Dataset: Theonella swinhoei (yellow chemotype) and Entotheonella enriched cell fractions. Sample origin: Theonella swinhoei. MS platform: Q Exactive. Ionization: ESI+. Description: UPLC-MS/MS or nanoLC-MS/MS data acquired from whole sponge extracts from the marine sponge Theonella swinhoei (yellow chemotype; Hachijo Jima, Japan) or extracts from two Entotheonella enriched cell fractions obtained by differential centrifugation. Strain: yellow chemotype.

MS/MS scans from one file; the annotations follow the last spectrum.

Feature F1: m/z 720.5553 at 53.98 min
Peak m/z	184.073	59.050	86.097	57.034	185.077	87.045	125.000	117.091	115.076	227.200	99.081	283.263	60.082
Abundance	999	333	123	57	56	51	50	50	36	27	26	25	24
label	C5H15NO4P+	C3H7O+	C5H12N+	C3H5O+	-	C4H7O2+	C2H6O4P+	C6H13O2+	-	-	-	-	-
Feature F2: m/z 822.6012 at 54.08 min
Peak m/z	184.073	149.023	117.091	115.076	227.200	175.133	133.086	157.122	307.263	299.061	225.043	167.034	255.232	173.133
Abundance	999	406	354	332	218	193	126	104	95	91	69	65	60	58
label	C5H15NO4P+	-	C6H13O2+	C6H11O2+	C14H27O2+	C9H19O3+	-	C9H17O2+	C20H35O2+	-	-	C8H7O4+	C16H31O2+	C13H17+
Feature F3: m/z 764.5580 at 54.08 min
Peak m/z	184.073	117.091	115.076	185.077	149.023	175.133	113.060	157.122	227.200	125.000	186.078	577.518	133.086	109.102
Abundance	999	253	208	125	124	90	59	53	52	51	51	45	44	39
label	C5H15NO4P+	C6H13O2+	C6H11O2+	-	-	C9H19O3+	C6H9O2+	C9H17O2+	C14H27O2+	C2H6O4P+	-	-	-	-
Feature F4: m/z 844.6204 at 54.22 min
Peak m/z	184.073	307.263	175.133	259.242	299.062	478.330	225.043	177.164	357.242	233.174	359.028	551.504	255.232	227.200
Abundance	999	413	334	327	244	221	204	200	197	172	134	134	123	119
label	C5H15NO4P+	C20H35O2+	C9H19O3+	C19H31+	-	-	-	C13H21+	-	C12H25O4+	-	C35H67O4+	C16H31O2+	C14H27O2+
Feature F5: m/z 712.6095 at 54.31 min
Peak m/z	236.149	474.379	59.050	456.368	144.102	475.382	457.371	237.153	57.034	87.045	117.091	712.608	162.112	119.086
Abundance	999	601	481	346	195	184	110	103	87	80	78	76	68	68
label	C10H22NO5+	C26H52NO6+	C3H7O+	C26H50NO5+	C7H14NO2+	-	-	-	C3H5O+	C4H7O2+	C6H13O2+	C42H82NO7+ (precursor)	C7H16NO3+	C9H11+
Feature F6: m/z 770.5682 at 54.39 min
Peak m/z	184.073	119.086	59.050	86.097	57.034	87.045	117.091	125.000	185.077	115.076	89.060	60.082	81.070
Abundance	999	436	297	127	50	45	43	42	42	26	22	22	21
label	C5H15NO4P+	C9H11+	C3H7O+	C5H12N+	C3H5O+	C4H7O2+	C6H13O2+	C2H6O4P+	-	-	-	-	-
Feature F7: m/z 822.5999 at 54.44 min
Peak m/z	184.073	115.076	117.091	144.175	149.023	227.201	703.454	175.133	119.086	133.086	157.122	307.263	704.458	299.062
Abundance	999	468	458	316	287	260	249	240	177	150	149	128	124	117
label	C5H15NO4P+	C6H11O2+	C6H13O2+	C9H22N+	-	C14H27O2+	-	C9H19O3+	C9H11+	-	C9H17O2+	C20H35O2+	-	-
Feature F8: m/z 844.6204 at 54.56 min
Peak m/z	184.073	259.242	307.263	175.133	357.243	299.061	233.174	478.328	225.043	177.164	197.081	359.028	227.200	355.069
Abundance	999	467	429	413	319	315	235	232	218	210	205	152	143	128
label	C5H15NO4P+	C19H31+	C20H35O2+	C9H19O3+	-	-	C12H25O4+	C24H49NO6P+	-	C13H21+	C10H13O4+	-	C14H27O2+	-

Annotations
F1 (720.5553): Level 3: PC 31:0 | C39H78NO8P | [M+H]+.
F2 (822.6012): Ion formula C47H85NO8P+; adduct and structure open. Confidence 0.90.
F3 (764.5580): [M+H]+ of PC O-36:6, C44H78NO7P (rule-based lipid annotation).
F4 (844.6204): ether phosphatidylcholine; PC O-42:8; C50H86NO7P; [M+H]+.
F5 (712.6095): [M+H]+ of DGTS 32:0, C42H81NO7 (rule-based lipid annotation).
F6 (770.5682): Ion formula C43H81NO8P+; adduct and structure open. Likely class: Glycerophospholipids.
F7 (822.5999): Ion formula C47H85NO8P+; adduct and structure open.
F8 (844.6204): [M+H]+ of PC O-42:8, C50H86NO7P (rule-based lipid annotation). Sum composition; the individual chains are not resolved.
